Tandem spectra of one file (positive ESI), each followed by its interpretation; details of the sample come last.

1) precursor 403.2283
{"peak_list": [[403.2277, 100, "C18H36NaO8+ (precursor)"], [331.2073, 26, "C15H32NaO6+ (loss of C3H4O2)"], [332.2108, 4]]}
Result: The ion is C18H36NaO8+. Estimated probability 0.95. RT = 349 s

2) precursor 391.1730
{"peak_list": [[391.1702, 100, "C21H27O7+ (precursor)"], [373.1622, 16, "C21H25O6+ (loss of H2O)"], [345.1682, 11, "C20H25O5+ (loss of CH2O2)"], [327.1566, 9, "C20H23O4+ (loss of CH2O2 + H2O)"], [373.1995, 8], [331.1515, 6, "C19H23O5+ (loss of C2H4O2)"], [149.0223, 6, "C8H5O3+"], [355.1565, 6], [355.1837, 6], [285.1471, 5, "C18H21O3+"]]}
Result: Likely formula C21H26O7 ([M+H]+, ion C21H27O7+). Estimated probability 0.85. RT = 357 s

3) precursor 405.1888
{"peak_list": [[405.1863, 100, "C22H29O7+ (precursor)"], [387.1776, 17, "C22H27O6+ (loss of H2O)"], [341.1726, 10, "C21H25O4+ (loss of CH2O2 + H2O)"], [359.1839, 10, "C21H27O5+ (loss of CH2O2)"], [369.1670, 9, "C22H25O5+ (loss of 2 H2O)"], [387.1394, 7], [345.1684, 7, "C20H25O5+ (loss of C2H4O2)"], [327.1570, 7, "C20H23O4+ (loss of C2H6O3)"], [361.1605, 7], [323.1620, 6, "C21H23O3+ (loss of CH6O4)"]]}
Result: Likely formula C22H28O7 ([M+H]+, ion C22H29O7+). Estimated probability 0.84. RT = 358 s

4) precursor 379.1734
{"peak_list": [[379.1704, 100, "C20H27O7+ (precursor)"], [361.1610, 20, "C20H25O6+ (loss of H2O)"], [333.1680, 16, "C19H25O5+ (loss of CH2O2)"], [343.1508, 15, "C20H23O5+ (loss of 2 H2O)"], [315.1566, 14, "C19H23O4+ (loss of CH2O2 + H2O)"], [319.1542, 9], [301.1403, 8], [297.1463, 7, "C19H21O3+ (loss of CH6O4)"], [255.1364, 6, "C17H19O2+"], [317.1753, 6]]}
Result: Likely formula C20H26O7 ([M+H]+, ion C20H27O7+). Estimated probability 0.84. RT = 360 s

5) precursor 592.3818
{"peak_list": [[592.3806, 100, "C33H54NO8+ (precursor)"], [140.1060, 49, "C8H14NO+"], [574.3705, 14, "C33H52NO7+ (loss of H2O)"], [532.3585, 11, "C31H50NO6+ (loss of C2H4O2)"], [514.3475, 3, "C31H48NO5+ (loss of C2H6O3)"], [222.1842, 2, "C14H24NO+"], [448.3028, 2]]}
Result: The ion is C33H54NO8+. Estimated probability 0.91. RT = 361 s

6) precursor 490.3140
{"peak_list": [[490.3127, 100, "C28H44NO6+ (precursor)"], [472.3026, 63, "C28H42NO5+ (loss of H2O)"], [110.0955, 39, "C7H12N+"], [416.3130, 18, "C26H42NO3+ (loss of C2H2O3)"], [473.3015, 9]]}
Result: The ion is C28H44NO6+. Estimated probability 0.99. RT = 363 s.
Structure candidates for C28H43NO6 [M+H]+, most likely first: Borrelidin, CC1CC(C)CC(C)C(O)C(C#N)=CC=CCC(C2CCCC2C(=O)O)OC(=O)CC(O)C(C)C1 (0.18) | not listed (0.82)

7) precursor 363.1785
{"peak_list": [[363.1756, 100, "C20H27O6+ (precursor)"], [345.1670, 25, "C20H25O5+ (loss of H2O)"], [299.1617, 16, "C19H23O3+ (loss of CH2O2 + H2O)"], [317.1722, 14, "C19H25O4+ (loss of CH2O2)"], [327.1560, 14, "C20H23O4+ (loss of 2 H2O)"], [345.1300, 10], [271.1689, 7], [285.1466, 7, "C18H21O3+ (loss of C2H6O3)"], [303.1587, 7], [257.1516, 6, "C17H21O2+"]]}
Result: Likely formula C20H26O6 ([M+H]+, ion C20H27O6+). Estimated probability 0.92. RT = 364 s

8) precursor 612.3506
{"peak_list": [[594.3386, 100, "C35H48NO7+ (loss of H2O)"], [236.1627, 56, "C14H22NO2+"], [234.1469, 45, "C14H20NO2+"], [612.3558, 40, "C35H50NO8+ (precursor)"], [220.1684, 24, "C14H22NO+"], [206.1523, 20, "C13H20NO+"], [178.1216, 15, "C11H16NO+"], [124.1112, 14, "C8H14N+"], [149.0951, 10, "C10H13O+"], [218.1526, 10, "C14H20NO+"]]}
Result: Ion formula probably C35H50NO8+. Estimated probability 0.61. RT = 368 s

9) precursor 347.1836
{"peak_list": [[347.1822, 100, "C20H27O5+ (precursor)"], [329.1728, 33, "C20H25O4+ (loss of H2O)"], [287.1627, 21, "C18H23O3+ (loss of C2H4O2)"], [301.1780, 15, "C19H25O3+ (loss of CH2O2)"], [329.1365, 10], [311.1624, 10, "C20H23O3+ (loss of 2 H2O)"], [283.1678, 10, "C19H23O2+ (loss of CH2O2 + H2O)"], [301.1423, 9, "C18H21O4+ (loss of C2H6O)"], [283.1311, 7, "C18H19O3+ (loss of C2H8O2)"], [269.1504, 6]]}
Result: The ion is C20H27O5+. Estimated probability 0.99. RT = 370 s

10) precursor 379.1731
{"peak_list": [[379.1704, 100, "C20H27O7+ (precursor)"], [361.1610, 19, "C20H25O6+ (loss of H2O)"], [343.1508, 11, "C20H23O5+ (loss of 2 H2O)"], [315.1564, 11, "C19H23O4+ (loss of CH2O2 + H2O)"], [319.1521, 9, "C18H23O5+ (loss of C2H4O2)"], [333.1693, 8], [301.1410, 7, "C18H21O4+ (loss of C2H6O3)"], [297.1457, 7, "C19H21O3+ (loss of CH6O4)"], [273.1455, 7], [287.1624, 5, "C18H23O3+ (loss of C2H4O4)"]]}
Result: Likely formula C20H26O7 ([M+H]+, ion C20H27O7+). Estimated probability 0.84. RT = 372 s.
Structure candidates for C20H26O7 [M+H]+, most likely first: Chaparrinone, CC1=CC(=O)C(O)C2(C)C1CC1OC(=O)CC3C(C)C(O)C4(O)OCC13C42 (0.09) | COC1=C(CO)C2CC(=O)OC3CC4CCC(O)C(=O)C4(C)C(C1=O)C32C (0.03) | not listed (0.88)

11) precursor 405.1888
{"peak_list": [[405.1880, 100, "C22H29O7+ (precursor)"], [387.1778, 16, "C22H27O6+ (loss of H2O)"], [341.1729, 10, "C21H25O4+ (loss of CH2O2 + H2O)"], [359.1861, 9], [369.1674, 7, "C22H25O5+ (loss of 2 H2O)"], [345.1675, 6, "C20H25O5+ (loss of C2H4O2)"], [361.1978, 6, "C21H29O5+ (loss of CO2)"], [215.1610, 6], [387.1394, 5], [323.1641, 5]]}
Result: The ion is C22H29O7+. Class: Prenol lipids. Estimated probability 0.99. RT = 374 s

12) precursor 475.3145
{"peak_list": [[475.3137, 100, "C27H43N2O5+ (precursor)"], [457.3033, 15, "C27H41N2O4+ (loss of H2O)"], [458.3061, 4], [276.1942, 4, "C17H26NO2+"], [229.1560, 3], [247.1677, 3, "C16H23O2+"], [309.2158, 2, "C17H29N2O3+"], [447.3199, 1, "C26H43N2O4+ (loss of CO)"], [95.0848, 1, "C7H11+"], [439.2924, 1, "C27H39N2O3+ (loss of 2 H2O)"]]}
Result: The ion is C27H43N2O5+. Estimated probability 0.99. RT = 375 s

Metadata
Source given for the study: environmental samples
MS platform: LTQ Orbitrap Elite
Study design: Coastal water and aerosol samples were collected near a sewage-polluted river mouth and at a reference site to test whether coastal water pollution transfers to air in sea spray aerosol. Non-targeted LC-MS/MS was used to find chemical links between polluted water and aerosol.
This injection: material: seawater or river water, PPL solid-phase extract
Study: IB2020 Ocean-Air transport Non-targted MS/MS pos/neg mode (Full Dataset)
